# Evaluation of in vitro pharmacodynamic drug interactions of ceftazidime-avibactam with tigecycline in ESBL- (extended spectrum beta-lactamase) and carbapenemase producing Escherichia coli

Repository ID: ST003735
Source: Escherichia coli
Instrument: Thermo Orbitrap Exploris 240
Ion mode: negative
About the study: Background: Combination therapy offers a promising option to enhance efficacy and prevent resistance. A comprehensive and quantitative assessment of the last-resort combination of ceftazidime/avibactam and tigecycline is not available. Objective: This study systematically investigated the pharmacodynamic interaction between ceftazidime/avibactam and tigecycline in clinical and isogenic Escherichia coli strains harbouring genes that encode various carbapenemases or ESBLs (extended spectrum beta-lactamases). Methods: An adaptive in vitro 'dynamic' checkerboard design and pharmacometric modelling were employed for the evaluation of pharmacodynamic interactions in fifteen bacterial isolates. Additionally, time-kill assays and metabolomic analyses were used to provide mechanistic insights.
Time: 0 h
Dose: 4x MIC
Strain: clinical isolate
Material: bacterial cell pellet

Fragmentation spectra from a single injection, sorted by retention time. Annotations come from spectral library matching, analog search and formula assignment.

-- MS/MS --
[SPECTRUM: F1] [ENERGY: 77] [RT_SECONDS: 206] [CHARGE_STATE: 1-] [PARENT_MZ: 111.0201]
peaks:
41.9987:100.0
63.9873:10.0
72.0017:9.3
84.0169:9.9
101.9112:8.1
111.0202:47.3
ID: The ion is C4H3N2O2-. Estimated probability 1.00.
Peak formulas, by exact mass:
- m/z 41.9987 CNO- (C3H3NO lost)
- m/z 111.0202 C4H3N2O2- (precursor)

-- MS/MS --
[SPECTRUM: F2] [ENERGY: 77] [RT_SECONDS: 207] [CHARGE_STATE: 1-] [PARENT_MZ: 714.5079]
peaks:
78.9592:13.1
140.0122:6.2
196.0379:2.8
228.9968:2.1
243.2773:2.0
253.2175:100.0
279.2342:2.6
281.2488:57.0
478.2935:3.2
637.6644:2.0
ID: phosphatidylethanolamine; PE 16:1_18:1; C39H74NO8P; [M-H]-.
Peak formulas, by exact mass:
- m/z 78.9592 O3P-
- m/z 140.0122 C2H7NO4P-
- m/z 253.2175 C16H29O2-
- m/z 281.2488 C18H33O2-

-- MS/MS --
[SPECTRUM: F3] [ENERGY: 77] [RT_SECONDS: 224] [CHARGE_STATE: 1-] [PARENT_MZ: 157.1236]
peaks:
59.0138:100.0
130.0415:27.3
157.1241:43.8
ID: C9H17O2-; most likely C9H18O2 as [M-H]-. No structure assigned. Estimated probability 0.98.
Peak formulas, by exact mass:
- m/z 59.0138 C2H3O2- (C7H14 lost)
- m/z 157.1241 C9H17O2- (precursor)
Possible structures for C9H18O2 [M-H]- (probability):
- 3,5,5-trimethyl-hexanoic acid, CC(CC(=O)O)CC(C)(C)C (0.10)
- something else (0.90)

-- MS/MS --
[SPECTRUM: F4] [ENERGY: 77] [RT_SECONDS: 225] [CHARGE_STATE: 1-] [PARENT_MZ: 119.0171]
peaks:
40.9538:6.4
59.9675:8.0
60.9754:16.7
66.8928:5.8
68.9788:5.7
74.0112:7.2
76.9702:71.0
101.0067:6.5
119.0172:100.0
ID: Best ion formula, uncertain: C4H7O2S-. Likely class: Sulfonyls. Estimated probability 0.51.
Peak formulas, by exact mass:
- m/z 60.9754 CHOS- (C3H6O lost)
- m/z 76.9702 CHO2S- (C3H6 lost)
- m/z 101.0067 C4H5OS- (H2O lost)
- m/z 119.0172 C4H7O2S- (precursor)

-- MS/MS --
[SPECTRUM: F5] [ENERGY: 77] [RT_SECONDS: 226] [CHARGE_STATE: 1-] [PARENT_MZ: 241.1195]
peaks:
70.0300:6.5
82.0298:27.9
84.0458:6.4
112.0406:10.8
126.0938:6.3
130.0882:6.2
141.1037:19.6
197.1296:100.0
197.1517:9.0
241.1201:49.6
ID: C11H17N2O4-; most likely C11H18N2O4 as [M-H]-. No structure assigned. Likely class: Carboxylic acids and derivatives. Estimated probability 0.98.
Peak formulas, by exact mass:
- m/z 70.0300 C3H4NO-
- m/z 82.0298 C4H4NO-
- m/z 84.0458 C4H6NO-
- m/z 112.0406 C5H6NO2-
- m/z 130.0882 C6H12NO2-
- m/z 141.1037 C7H13N2O-
- m/z 197.1296 C10H17N2O2- (CO2 lost)
- m/z 241.1201 C11H17N2O4- (precursor)
Possible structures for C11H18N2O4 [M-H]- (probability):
- Pyroglutamylleucine, CC(C)CC(NC(=O)C1CCC(=O)N1)C(=O)O (0.41)
- PyroglutamylIsoleucine, CCC(C)C(NC(=O)C1CCC(=O)N1)C(=O)O (0.28)
- 2-[(5-oxopyrrolidine-2-carbonyl)amino]hexanoic acid, CCCCC(NC(=O)C1CCC(=O)N1)C(=O)O (0.05)
- something else (0.26)

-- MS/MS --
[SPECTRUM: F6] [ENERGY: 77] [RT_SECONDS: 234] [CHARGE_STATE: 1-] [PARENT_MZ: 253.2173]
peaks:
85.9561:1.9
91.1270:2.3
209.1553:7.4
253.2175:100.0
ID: The ion is C16H29O2-. Possibly formed in the source. Estimated probability 1.00.
Peak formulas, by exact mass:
- m/z 209.1553 C13H21O2- (C3H8 lost)
- m/z 253.2175 C16H29O2- (precursor)

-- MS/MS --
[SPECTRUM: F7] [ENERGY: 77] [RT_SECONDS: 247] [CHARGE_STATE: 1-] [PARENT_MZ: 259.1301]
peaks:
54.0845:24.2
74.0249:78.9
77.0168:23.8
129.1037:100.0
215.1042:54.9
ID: C11H19N2O5-; most likely C11H20N2O5 as [M-H]-. No structure assigned. Likely class: Carboxylic acids and derivatives. Estimated probability 0.98.
Peak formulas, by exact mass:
- m/z 74.0249 C2H4NO2-
- m/z 129.1037 C6H13N2O-
- m/z 215.1042 C9H15N2O4- (C2H4O lost)
Possible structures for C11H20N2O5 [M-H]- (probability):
- CC(=O)NC(C(=O)NC(C(=O)O)C(C)O)C(C)C (in silico) (0.07)
- CC(O)CC(=O)NC(C(=O)NCC(=O)O)C(C)C (in silico) (0.04)
- something else (0.89)

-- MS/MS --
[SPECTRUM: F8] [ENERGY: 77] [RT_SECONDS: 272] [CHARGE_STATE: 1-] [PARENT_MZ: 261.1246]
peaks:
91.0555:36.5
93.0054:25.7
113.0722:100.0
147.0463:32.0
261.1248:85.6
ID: The ion is C14H17N2O3-. Likely class: Carboxylic acids and derivatives. Estimated probability 1.00.
Peak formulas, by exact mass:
- m/z 91.0555 C7H7-
- m/z 113.0722 C5H9N2O-
- m/z 261.1248 C14H17N2O3- (precursor)

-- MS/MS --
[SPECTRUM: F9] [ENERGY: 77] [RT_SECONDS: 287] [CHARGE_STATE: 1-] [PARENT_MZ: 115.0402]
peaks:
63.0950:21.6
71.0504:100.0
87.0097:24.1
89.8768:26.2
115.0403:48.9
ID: C5H7O3-; most likely C5H8O3 as [M-H]-. No structure assigned. Estimated probability 0.91.
Peak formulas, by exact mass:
- m/z 71.0504 C4H7O- (CO2 lost)
- m/z 87.0097 C3H3O3- (C2H4 lost)
- m/z 115.0403 C5H7O3- (precursor)
Possible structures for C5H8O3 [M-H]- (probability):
- 3-Oxopentanoic acid, CCC(=O)CC(=O)O (0.28)
- 4-hydroxypent-2-enoic acid, CC(O)C=CC(=O)O (0.08)
- Ethyl pyruvate, CCOC(=O)C(C)=O (0.07)
- alpha-Ketoisovaleric acid, CC(C)C(=O)C(=O)O (0.06)
- something else (0.51)

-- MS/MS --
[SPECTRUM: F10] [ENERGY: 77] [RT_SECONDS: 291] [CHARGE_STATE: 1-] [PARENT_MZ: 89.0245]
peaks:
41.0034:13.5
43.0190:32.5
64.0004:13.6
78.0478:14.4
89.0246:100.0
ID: The ion is C3H5O3-. Possibly formed in the source. Estimated probability 1.00.
Peak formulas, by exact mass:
- m/z 41.0034 C2HO- (CH4O2 lost)
- m/z 43.0190 C2H3O- (CH2O2 lost)
- m/z 89.0246 C3H5O3- (precursor)

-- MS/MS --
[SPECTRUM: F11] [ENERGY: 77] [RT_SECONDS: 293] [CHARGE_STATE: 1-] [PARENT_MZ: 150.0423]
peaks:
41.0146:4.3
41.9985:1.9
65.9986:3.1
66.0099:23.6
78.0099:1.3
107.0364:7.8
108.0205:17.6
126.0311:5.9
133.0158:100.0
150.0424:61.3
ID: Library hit: guanine; C5H5N5O; [M-H]-; Nc1nc(=O)c2[nH]cnc2[nH]1. Belongs to Organoheterocyclic compounds > Imidazopyrimidines.
Peak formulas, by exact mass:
- m/z 78.0099 C3N3- (C2H4N2O lost)
- m/z 107.0364 C4H3N4- (HNCO lost)
- m/z 108.0205 C4H2N3O- (CH2N2 lost)
- m/z 150.0424 C5H4N5O- (precursor)

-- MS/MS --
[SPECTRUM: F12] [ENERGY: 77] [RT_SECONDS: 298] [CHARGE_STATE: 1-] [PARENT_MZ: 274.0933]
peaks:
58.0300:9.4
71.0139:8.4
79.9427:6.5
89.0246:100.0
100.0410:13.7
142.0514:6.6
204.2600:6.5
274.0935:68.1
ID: C11H16NO7-; most likely C11H17NO7 as [M-H]-. No structure assigned. Estimated probability 0.96.
Peak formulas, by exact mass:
- m/z 58.0300 C2H4NO-
- m/z 71.0139 C3H3O2-
- m/z 89.0246 C3H5O3-
- m/z 100.0410 C4H6NO2-
- m/z 142.0514 C6H8NO3-
- m/z 274.0935 C11H16NO7- (precursor)
Possible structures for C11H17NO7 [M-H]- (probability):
- CC(O)=NC1C2OCC(O2)C(O)C1OC(C)C(=O)O (0.43)
- CC(=O)NC1C2COC(O2)C(O)C1OC(C)C(=O)O (0.06)
- something else (0.51)

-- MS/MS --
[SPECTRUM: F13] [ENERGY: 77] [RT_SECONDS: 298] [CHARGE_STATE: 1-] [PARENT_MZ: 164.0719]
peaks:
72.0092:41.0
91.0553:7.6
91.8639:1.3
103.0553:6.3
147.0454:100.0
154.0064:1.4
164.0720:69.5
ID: [M-H]- of C9H11NO2: Phenylalanine, NC(Cc1ccccc1)C(=O)O. Estimated probability 0.97.
Peak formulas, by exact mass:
- m/z 72.0092 C2H2NO2- (C7H8 lost)
- m/z 91.0553 C7H7- (*Cc1ccccc1)
- m/z 103.0553 C8H7- (CH3NO2 lost)
- m/z 147.0454 C9H7O2- (NH3 lost)
- m/z 164.0720 C9H10NO2- (precursor)
Possible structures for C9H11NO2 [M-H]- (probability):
- Phenylalanine, NC(Cc1ccccc1)C(=O)O (0.97)
- something else (0.03)

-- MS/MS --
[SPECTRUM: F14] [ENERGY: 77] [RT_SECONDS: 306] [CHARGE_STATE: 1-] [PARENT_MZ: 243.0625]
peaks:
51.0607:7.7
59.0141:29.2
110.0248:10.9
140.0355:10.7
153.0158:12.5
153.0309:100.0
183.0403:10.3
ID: The ion is C9H11N2O6-. Estimated probability 1.00.
Peak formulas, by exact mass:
- m/z 59.0141 C2H3O2-
- m/z 110.0248 C5H4NO2-
- m/z 140.0355 C6H6NO3-
- m/z 153.0158 C2H5N2O6- (C7H6 lost)
- m/z 153.0309 C6H5N2O3- (C3H6O3 lost)
- m/z 183.0403 C7H7N2O4- (C2H4O2 lost)

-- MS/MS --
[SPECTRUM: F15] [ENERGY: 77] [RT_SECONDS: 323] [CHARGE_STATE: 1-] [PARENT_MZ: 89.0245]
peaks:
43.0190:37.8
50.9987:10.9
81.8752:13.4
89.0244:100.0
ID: The ion is C3H5O3-. Estimated probability 1.00.
Peak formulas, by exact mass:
- m/z 43.0190 C2H3O- (CH2O2 lost)
- m/z 89.0244 C3H5O3- (precursor)

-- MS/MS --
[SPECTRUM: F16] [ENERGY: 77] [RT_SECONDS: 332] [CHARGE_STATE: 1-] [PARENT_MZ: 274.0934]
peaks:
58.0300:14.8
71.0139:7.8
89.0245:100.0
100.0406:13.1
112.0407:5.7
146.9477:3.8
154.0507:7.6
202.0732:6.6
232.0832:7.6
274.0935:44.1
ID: C11H16NO7-; most likely C11H17NO7 as [M-H]-. No structure assigned. Estimated probability 0.97.
Peak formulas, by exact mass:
- m/z 58.0300 C2H4NO-
- m/z 71.0139 C3H3O2-
- m/z 89.0245 C3H5O3-
- m/z 100.0406 C4H6NO2-
- m/z 112.0407 C5H6NO2-
- m/z 154.0507 C7H8NO3-
- m/z 202.0732 C8H12NO5- (C3H4O2 lost)
- m/z 232.0832 C9H14NO6- (C2H2O lost)
- m/z 274.0935 C11H16NO7- (precursor)
Possible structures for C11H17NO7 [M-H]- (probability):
- CC(O)=NC1C2OCC(O2)C(O)C1OC(C)C(=O)O (0.43)
- CC(=O)NC1C2COC(O2)C(O)C1OC(C)C(=O)O (0.06)
- something else (0.51)

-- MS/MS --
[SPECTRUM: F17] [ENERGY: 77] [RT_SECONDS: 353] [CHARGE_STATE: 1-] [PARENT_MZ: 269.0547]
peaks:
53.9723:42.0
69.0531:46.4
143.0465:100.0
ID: The ion is C8H14ClN2O6-. Another ion of the same compound would help confirm this. Estimated probability 0.97.
Peak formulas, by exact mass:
- m/z 143.0465 C5H7N2O3-

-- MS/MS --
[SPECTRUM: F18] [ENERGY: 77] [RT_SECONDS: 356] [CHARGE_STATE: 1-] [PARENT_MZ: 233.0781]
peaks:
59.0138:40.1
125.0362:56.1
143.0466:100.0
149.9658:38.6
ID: The ion is C8H13N2O6-. Estimated probability 0.99.
Peak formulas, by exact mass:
- m/z 59.0138 C2H3O2-
- m/z 125.0362 C5H5N2O2-
- m/z 143.0466 C5H7N2O3- (C3H6O3 lost)

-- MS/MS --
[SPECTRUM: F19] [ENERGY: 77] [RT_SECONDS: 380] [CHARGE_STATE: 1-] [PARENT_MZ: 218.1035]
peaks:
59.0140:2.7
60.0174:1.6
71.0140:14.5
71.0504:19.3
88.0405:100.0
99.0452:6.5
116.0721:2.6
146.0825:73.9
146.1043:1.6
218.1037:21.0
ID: Level 2: pantothenic acid | C9H17NO5 | [M-H]- | CC(C)(CO)C(O)C(=O)NCCC(=O)O. Belongs to Organooxygen compounds.
Peak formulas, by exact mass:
- m/z 59.0140 C2H3O2- acetate or sugar cross-ring ion
- m/z 71.0140 C3H3O2-
- m/z 71.0504 C4H7O- (*C(C)(C)CO)
- m/z 88.0405 C3H6NO2-
- m/z 99.0452 C5H7O2-
- m/z 116.0721 C5H10NO2-
- m/z 146.0825 C6H12NO3- (*NC(=O)C(O)C(C)(C)CO)
- m/z 218.1037 C9H16NO5- (precursor)

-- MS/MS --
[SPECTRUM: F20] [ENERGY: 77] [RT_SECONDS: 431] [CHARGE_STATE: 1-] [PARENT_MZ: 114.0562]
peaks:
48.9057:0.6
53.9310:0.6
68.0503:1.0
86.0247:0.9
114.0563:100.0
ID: The ion is C5H8NO2-. Estimated probability 1.00.
Peak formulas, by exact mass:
- m/z 68.0503 C4H6N- (CH2O2 lost)
- m/z 86.0247 C3H4NO2- (C2H4 lost)
- m/z 114.0563 C5H8NO2- (precursor)

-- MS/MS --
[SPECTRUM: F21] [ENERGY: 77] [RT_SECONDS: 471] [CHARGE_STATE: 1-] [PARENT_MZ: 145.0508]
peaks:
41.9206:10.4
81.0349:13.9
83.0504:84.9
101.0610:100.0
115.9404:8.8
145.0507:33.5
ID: The ion is C6H9O4-. Likely class: Fatty Acyls. Estimated probability 1.00.
Peak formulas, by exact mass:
- m/z 81.0349 C5H5O- (CH2O2 + H2O lost)
- m/z 83.0504 C5H7O- (CH2O3 lost)
- m/z 101.0610 C5H9O2- (CO2 lost)
- m/z 145.0507 C6H9O4- (precursor)

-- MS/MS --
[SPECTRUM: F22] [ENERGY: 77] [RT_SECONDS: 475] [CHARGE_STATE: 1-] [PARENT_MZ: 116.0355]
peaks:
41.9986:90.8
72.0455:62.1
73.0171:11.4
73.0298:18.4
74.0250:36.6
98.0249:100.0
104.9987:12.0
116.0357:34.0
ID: The ion is C4H6NO3-. Estimated probability 1.00.
Peak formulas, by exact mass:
- m/z 41.9986 CNO- (C3H6O2 lost)
- m/z 72.0455 C3H6NO- (CO2 lost)
- m/z 73.0298 C3H5O2- (HNCO lost)
- m/z 74.0250 C2H4NO2- (C2H2O lost)
- m/z 98.0249 C4H4NO2- (H2O lost)
- m/z 116.0357 C4H6NO3- (precursor)

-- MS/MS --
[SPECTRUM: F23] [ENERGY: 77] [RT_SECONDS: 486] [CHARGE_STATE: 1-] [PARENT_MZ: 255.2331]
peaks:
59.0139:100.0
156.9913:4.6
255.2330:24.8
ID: C16H31O2-; most likely C16H32O2 as [M-H]-. No structure assigned. Likely class: Fatty Acyls. Estimated probability 0.94.
Peak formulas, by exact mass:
- m/z 59.0139 C2H3O2-
- m/z 255.2330 C16H31O2- (precursor)
Possible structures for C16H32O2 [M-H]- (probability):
- Palmitic acid, CCCCCCCCCCCCCCCC(=O)O (0.30)
- Tetradecyl acetate, CCCCCCCCCCCCCCOC(C)=O (0.07)
- something else (0.63)

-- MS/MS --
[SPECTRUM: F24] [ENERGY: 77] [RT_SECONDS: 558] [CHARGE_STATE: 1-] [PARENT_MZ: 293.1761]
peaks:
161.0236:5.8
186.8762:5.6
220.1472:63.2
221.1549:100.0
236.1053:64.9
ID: The ion is C17H25O4-. Estimated probability 1.00.
Peak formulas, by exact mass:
- m/z 161.0236 C9H5O3-
- m/z 220.1472 C14H20O2-•
- m/z 221.1549 C14H21O2- (C3H4O2 lost)
- m/z 236.1053 C13H16O4-•

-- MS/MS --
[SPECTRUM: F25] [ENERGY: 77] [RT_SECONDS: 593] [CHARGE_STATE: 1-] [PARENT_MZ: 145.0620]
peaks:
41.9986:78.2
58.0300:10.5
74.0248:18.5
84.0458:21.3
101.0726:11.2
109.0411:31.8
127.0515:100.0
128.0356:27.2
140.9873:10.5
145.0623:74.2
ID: C5H10N2O3, seen as [M-H]-. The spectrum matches Glutamine, NC(=O)CCC(N)C(=O)O (MSI level 2). The spectrum does not separate it from Ala-gly (CC(N)C(=O)NCC(=O)O).
Peak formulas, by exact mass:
- m/z 41.9986 CNO-
- m/z 58.0300 C2H4NO- (C3H5NO2 lost)
- m/z 74.0248 C2H4NO2- (C3H5NO lost)
- m/z 84.0458 C4H6NO- (CH3NO2 lost)
- m/z 101.0726 C4H9N2O- (CO2 lost)
- m/z 109.0411 C5H5N2O- (2 H2O lost)
- m/z 127.0515 C5H7N2O2- (H2O lost)
- m/z 128.0356 C5H6NO3- (NH3 lost)
- m/z 145.0623 C5H9N2O3- (precursor)

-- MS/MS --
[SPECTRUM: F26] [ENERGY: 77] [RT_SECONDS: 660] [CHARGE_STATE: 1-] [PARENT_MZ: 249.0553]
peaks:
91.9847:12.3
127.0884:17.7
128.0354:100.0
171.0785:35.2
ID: [M-H]- of C8H14N2O5S: gamma-Glutamylcysteine, NC(CCC(=O)NC(CS)C(=O)O)C(=O)O. Likely class: Carboxylic acids and derivatives. Estimated probability 0.91.
Peak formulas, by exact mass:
- m/z 127.0884 C6H11N2O-
- m/z 128.0354 C5H6NO3- (*C(=O)CCC(N)C(=O)O)
- m/z 171.0785 C7H11N2O3- (CH2O2S lost)
Possible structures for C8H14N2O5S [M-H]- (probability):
- gamma-Glutamylcysteine, NC(CCC(=O)NC(CS)C(=O)O)C(=O)O (0.91)
- something else (0.09)

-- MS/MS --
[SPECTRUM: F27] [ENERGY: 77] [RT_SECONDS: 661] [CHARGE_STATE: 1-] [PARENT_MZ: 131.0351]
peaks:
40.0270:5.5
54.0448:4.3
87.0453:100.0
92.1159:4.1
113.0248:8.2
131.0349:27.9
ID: The ion is C5H7O4-. Estimated probability 1.00.
Peak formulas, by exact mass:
- m/z 87.0453 C4H7O2- (CO2 lost)
- m/z 113.0248 C5H5O3- (H2O lost)
- m/z 131.0349 C5H7O4- (precursor)

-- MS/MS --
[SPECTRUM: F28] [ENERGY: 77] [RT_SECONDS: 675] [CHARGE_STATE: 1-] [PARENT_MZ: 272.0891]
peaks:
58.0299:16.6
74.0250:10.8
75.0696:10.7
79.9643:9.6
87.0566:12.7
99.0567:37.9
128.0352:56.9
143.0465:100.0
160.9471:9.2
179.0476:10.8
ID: The ion is C10H14N3O6-. Likely class: Carboxylic acids and derivatives. Estimated probability 1.00.
Peak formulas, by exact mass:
- m/z 58.0299 C2H4NO-
- m/z 74.0250 C2H4NO2-
- m/z 87.0566 C3H7N2O-
- m/z 99.0567 C4H7N2O-
- m/z 128.0352 C5H6NO3-
- m/z 143.0465 C5H7N2O3-

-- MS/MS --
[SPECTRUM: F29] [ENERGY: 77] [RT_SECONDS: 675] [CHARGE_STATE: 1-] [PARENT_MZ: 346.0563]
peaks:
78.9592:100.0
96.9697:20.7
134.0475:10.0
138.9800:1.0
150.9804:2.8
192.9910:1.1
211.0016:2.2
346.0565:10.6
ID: Neutral formula C10H14N5O7P ([M-H]-); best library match adenosine 5'-monophosphate, SMILES Nc1ncnc2c1ncn2C1OC(COP(=O)(O)O)C(O)C1O. Could also be 3'-AMP (Nc1ncnc2c1ncn2C1OC(CO)C(OP(=O)(O)O)C1O). Belongs to Purine nucleotides.
Peak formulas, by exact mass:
- m/z 78.9592 O3P-
- m/z 96.9697 H2O4P-
- m/z 134.0475 C5H4N5-
- m/z 138.9800 C2H4O5P-
- m/z 150.9804 C3H4O5P-
- m/z 192.9910 C5H6O6P-
- m/z 211.0016 C5H8O7P-
- m/z 346.0565 C10H13N5O7P- (precursor)

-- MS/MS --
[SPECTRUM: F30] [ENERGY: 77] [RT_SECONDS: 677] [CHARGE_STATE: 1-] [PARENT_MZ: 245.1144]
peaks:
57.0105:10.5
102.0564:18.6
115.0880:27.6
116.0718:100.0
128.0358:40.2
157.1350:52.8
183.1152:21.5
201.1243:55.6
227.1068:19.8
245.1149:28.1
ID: [M-H]-, C10H18N2O5, CC(C)C(N)C(=O)NC(CCC(=O)O)C(=O)O, Val-Glu [level 2].
Peak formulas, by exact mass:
- m/z 102.0564 C4H8NO2-
- m/z 115.0880 C5H11N2O- (*NC(=O)C(N)C(C)C)
- m/z 116.0718 C5H10NO2-
- m/z 128.0358 C5H6NO3-
- m/z 157.1350 C8H17N2O- (C2O4 lost)
- m/z 201.1243 C9H17N2O3- (CO2 lost)
- m/z 245.1149 C10H17N2O5- (precursor)

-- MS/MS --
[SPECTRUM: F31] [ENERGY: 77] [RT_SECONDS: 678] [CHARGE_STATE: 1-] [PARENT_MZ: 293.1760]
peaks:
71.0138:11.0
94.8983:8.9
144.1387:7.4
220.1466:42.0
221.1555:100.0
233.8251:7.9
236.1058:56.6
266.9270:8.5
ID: The ion is C17H25O4-. Estimated probability 1.00.
Peak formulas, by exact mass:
- m/z 71.0138 C3H3O2-
- m/z 220.1466 C14H20O2-•
- m/z 221.1555 C14H21O2- (C3H4O2 lost)
- m/z 236.1058 C13H16O4-•

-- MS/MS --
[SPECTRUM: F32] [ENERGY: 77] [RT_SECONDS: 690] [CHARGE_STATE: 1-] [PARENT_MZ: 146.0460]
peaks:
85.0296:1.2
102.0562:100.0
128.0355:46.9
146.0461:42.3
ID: [M-H]- of C5H9NO4: glutamic acid, NC(CCC(=O)O)C(=O)O. Likely class: Carboxylic acids and derivatives. Estimated probability 0.96.
Peak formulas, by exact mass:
- m/z 102.0562 C4H8NO2- (CO2 lost)
- m/z 128.0355 C5H6NO3- (H2O lost)
- m/z 146.0461 C5H8NO4- (precursor)
Possible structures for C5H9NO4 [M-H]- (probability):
- glutamic acid, NC(CCC(=O)O)C(=O)O (0.96)
- something else (0.04)

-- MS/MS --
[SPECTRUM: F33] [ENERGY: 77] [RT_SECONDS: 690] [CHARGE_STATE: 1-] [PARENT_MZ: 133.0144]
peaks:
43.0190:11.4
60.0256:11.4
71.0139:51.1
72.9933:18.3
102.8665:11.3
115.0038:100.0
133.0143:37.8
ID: The ion is C4H5O5-. Estimated probability 1.00.
Peak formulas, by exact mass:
- m/z 43.0190 C2H3O- (C2H2O4 lost)
- m/z 71.0139 C3H3O2- (CH2O3 lost)
- m/z 72.9933 C2HO3- (C2H4O2 lost)
- m/z 115.0038 C4H3O4- (H2O lost)
- m/z 133.0143 C4H5O5- (precursor)

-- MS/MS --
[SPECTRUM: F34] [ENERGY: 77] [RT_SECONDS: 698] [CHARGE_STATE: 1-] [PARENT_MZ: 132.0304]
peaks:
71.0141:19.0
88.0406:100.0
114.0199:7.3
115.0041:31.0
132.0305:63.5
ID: [M-H]- of C4H7NO4: Aspartic acid, NC(CC(=O)O)C(=O)O. Likely class: Carboxylic acids and derivatives. Estimated probability 0.97.
Peak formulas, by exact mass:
- m/z 71.0141 C3H3O2- (CH3NO2 lost)
- m/z 88.0406 C3H6NO2- (CO2 lost)
- m/z 114.0199 C4H4NO3- (H2O lost)
- m/z 115.0041 C4H3O4- (NH3 lost)
- m/z 132.0305 C4H6NO4- (precursor)
Possible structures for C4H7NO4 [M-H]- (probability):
- Aspartic acid, NC(CC(=O)O)C(=O)O (0.97)
- something else (0.03)

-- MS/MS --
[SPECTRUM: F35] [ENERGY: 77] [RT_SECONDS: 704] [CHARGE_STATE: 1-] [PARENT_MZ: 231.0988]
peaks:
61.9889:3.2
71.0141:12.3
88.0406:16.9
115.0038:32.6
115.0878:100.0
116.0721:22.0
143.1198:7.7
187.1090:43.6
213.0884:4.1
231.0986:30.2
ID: The ion is C9H15N2O5-. Likely class: Carboxylic acids and derivatives. Estimated probability 1.00.
Peak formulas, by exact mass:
- m/z 71.0141 C3H3O2-
- m/z 88.0406 C3H6NO2-
- m/z 115.0038 C4H3O4-
- m/z 115.0878 C5H11N2O-
- m/z 116.0721 C5H10NO2-
- m/z 143.1198 C7H15N2O- (C2O4 lost)
- m/z 187.1090 C8H15N2O3- (CO2 lost)
- m/z 213.0884 C9H13N2O4- (H2O lost)
- m/z 231.0986 C9H15N2O5- (precursor)

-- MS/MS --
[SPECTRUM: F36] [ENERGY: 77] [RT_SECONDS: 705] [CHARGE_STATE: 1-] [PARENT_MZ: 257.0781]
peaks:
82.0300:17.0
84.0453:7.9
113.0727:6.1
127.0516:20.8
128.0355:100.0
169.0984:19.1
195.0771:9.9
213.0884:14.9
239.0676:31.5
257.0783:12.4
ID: The ion is C10H13N2O6-. Likely class: Carboxylic acids and derivatives. Estimated probability 1.00.
Peak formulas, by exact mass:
- m/z 82.0300 C4H4NO-
- m/z 84.0453 C4H6NO-
- m/z 113.0727 C5H9N2O-
- m/z 127.0516 C5H7N2O2-
- m/z 128.0355 C5H6NO3-
- m/z 169.0984 C8H13N2O2- (C2O4 lost)
- m/z 195.0771 C9H11N2O3- (CH2O3 lost)
- m/z 213.0884 C9H13N2O4- (CO2 lost)
- m/z 239.0676 C10H11N2O5- (H2O lost)
- m/z 257.0783 C10H13N2O6- (precursor)

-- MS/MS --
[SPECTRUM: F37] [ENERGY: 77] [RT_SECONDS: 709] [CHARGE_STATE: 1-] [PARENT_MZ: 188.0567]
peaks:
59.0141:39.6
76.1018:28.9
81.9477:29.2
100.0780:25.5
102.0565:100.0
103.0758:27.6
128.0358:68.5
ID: The ion is C7H10NO5-. Likely class: Carboxylic acids and derivatives. Estimated probability 1.00.
Peak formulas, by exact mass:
- m/z 59.0141 C2H3O2-
- m/z 102.0565 C4H8NO2- (C3H2O3 lost)
- m/z 128.0358 C5H6NO3- (C2H4O2 lost)

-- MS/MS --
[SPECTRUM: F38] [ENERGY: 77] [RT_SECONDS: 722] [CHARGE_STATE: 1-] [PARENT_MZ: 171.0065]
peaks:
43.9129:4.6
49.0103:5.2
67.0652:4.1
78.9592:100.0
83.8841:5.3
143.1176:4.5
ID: C3H8O6P-; most likely C3H9O6P as [M-H]-. No structure assigned. Estimated probability 0.99.
Peak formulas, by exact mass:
- m/z 78.9592 O3P- (C3H8O3 lost)
Possible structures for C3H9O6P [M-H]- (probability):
- Glycerol 3-phosphate, O=P(O)(O)OCC(O)CO (0.35)
- Glycerol 2-phosphate, O=P(O)(O)OC(CO)CO (0.08)
- something else (0.57)
